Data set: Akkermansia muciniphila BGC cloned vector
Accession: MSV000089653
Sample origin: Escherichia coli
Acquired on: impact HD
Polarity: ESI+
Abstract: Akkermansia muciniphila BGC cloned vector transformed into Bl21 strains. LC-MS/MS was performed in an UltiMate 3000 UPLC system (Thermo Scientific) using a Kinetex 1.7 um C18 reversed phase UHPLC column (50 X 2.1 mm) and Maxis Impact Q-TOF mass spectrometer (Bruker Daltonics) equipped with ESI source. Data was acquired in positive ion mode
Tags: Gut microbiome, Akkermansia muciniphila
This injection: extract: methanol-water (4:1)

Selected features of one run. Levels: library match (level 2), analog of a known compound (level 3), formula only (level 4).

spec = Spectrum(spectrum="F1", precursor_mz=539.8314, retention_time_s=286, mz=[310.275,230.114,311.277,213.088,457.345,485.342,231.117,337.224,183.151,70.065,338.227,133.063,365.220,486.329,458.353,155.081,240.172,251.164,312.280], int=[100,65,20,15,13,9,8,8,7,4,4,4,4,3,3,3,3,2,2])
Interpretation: Unassigned.

spec = Spectrum(spectrum="F2", precursor_mz=372.3117, z="1+", retention_time_s=299, mz=[326.306,158.118,140.107,98.096,144.102,327.308,292.199,372.311,88.040,293.188,302.189,275.180,218.128,209.126,86.097,123.117,159.124,99.100], int=[100,59,42,30,22,20,20,19,19,10,9,9,7,6,5,5,5,5], label=["C20H40NO2+ loss of CH2O2","C8H16NO2+","C8H14NO+","C6H12N+","C7H14NO2+","","","C21H42NO4+ precursor","C3H6NO2+","","","","","","C5H12N+","C9H15+","",""])
Interpretation: Composition C21H42NO4+; not identified further.

spec = Spectrum(spectrum="F3", precursor_mz=320.2226, z="1+", retention_time_s=300, mz=[120.081,166.086,103.055,121.084,107.051,131.051,95.086,149.060], int=[100,15,10,7,3,3,3,2], label=["C8H10N+ phenylalanine immonium","C9H12NO2+ from *NC(Cc1ccccc1)C(=O)O","C8H7+","","","","C7H11+","C9H9O2+ from *C(Cc1ccccc1)C(=O)O"])
Interpretation: Level 2: Phe-C10:0 | C19H29NO3 | [M+H]+ | C(CCCCCC)CCC(=O)NC(Cc1ccccc1)C(=O)O

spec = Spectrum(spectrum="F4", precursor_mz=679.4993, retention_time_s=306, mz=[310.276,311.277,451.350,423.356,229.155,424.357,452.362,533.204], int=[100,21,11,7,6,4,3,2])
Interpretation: No confident match or formula.

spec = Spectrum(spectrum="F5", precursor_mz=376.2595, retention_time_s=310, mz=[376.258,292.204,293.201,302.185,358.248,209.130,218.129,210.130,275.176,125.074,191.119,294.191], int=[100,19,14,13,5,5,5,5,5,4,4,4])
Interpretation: Unassigned.
